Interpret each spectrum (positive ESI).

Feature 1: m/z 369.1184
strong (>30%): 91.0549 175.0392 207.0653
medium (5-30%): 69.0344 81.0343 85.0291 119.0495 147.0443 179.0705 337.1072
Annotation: Composition C17H21O9+; not identified further. Collision energy 27.5.
Chance of each structure: COc1cc(C=CC(=O)OCC(O)C(O)C(O)C(O)C=O)cc(OC)c1O as [M+H-H2O]+ 0.08 | COc1cc(C=CC(=O)OCC2OC(O)C(O)C(O)C2O)cc(OC)c1O as [M+H-H2O]+ 0.05 | Feretoside, COC(=O)C1=COC(OC2OC(CO)C(O)C(O)C2O)C2C(CO)=CC(O)C12 as [M+H-2H2O]+ 0.04 | something else 0.83
Peaks: m/z 69.0344 C4H5O+ | m/z 81.0343 C5H5O+ | m/z 85.0291 C4H5O2+ | m/z 91.0549 C7H7+ | m/z 119.0495 C8H7O+ | m/z 147.0443 C9H7O2+ | m/z 175.0392 C10H7O3+ loss of C7H14O6 | m/z 179.0705 C10H11O3+ loss of C7H10O6 | m/z 207.0653 C11H11O4+ loss of C6H10O5

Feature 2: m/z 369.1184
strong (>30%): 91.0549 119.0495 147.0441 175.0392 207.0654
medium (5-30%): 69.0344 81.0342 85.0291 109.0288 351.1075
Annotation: Composition C17H21O9+; not identified further. Likely class: Cinnamic acids and derivatives. Collision energy 27.5.
Peaks: m/z 69.0344 C4H5O+ | m/z 81.0342 C5H5O+ | m/z 85.0291 C4H5O2+ | m/z 91.0549 C7H7+ | m/z 109.0288 C6H5O2+ | m/z 119.0495 C8H7O+ | m/z 147.0441 C9H7O2+ | m/z 175.0392 C10H7O3+ loss of C7H14O6 | m/z 207.0654 C11H11O4+ loss of C6H10O5 | m/z 351.1075 C17H19O8+ loss of H2O

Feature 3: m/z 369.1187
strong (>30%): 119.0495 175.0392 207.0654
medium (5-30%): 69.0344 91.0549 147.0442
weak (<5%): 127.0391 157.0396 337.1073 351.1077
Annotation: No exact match. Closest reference: Sinapoyl malate, COc1cc(C=CC(=O)OC(CC(=O)O)C(=O)O)cc(OC)c1O ([M+H]+ 341.0867), shifted by +28.0313 (+C2H4). Likely C17H20O9, observed as [M+H]+. Treat the relationship as a lead only. Collision energy 27.5.
Peaks: m/z 91.0549 C7H7+ | m/z 119.0495 C8H7O+ | m/z 147.0442 C9H7O2+ | m/z 175.0392 C10H7O3+ loss of C7H14O6 | m/z 207.0654 C11H11O4+ loss of C6H10O5

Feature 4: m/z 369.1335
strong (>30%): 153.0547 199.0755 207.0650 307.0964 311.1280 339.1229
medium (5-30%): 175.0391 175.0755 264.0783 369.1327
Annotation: Composition C21H21O6+; not identified further. Collision energy 27.5.
Peaks: m/z 153.0547 C8H9O3+ | m/z 175.0391 C10H7O3+ loss of C11H14O3 | m/z 175.0755 C11H11O2+ loss of C10H10O4 | m/z 199.0755 C13H11O2+ loss of C8H10O4 | m/z 207.0650 C11H11O4+ loss of C10H10O2 | m/z 264.0783 C17H12O3+• | m/z 307.0964 C19H15O4+ loss of C2H6O2 | m/z 311.1280 C19H19O4+ loss of C2H2O2 | m/z 339.1229 C20H19O5+ loss of CH2O | m/z 369.1327 C21H21O6+ precursor

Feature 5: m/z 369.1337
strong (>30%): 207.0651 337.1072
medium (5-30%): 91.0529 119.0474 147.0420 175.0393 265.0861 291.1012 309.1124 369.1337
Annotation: Composition C21H21O6+; not identified further. Collision energy 27.5.
Peaks: m/z 175.0393 C10H7O3+ loss of C11H14O3 | m/z 207.0651 C11H11O4+ loss of C10H10O2 | m/z 265.0861 C17H13O3+ loss of C4H8O3 | m/z 309.1124 C19H17O4+ loss of C2H4O2 | m/z 337.1072 C20H17O5+ loss of CH4O | m/z 369.1337 C21H21O6+ precursor

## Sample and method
Source given for the study: Arundina graminifolia
MS platform: Q Exactive
Title: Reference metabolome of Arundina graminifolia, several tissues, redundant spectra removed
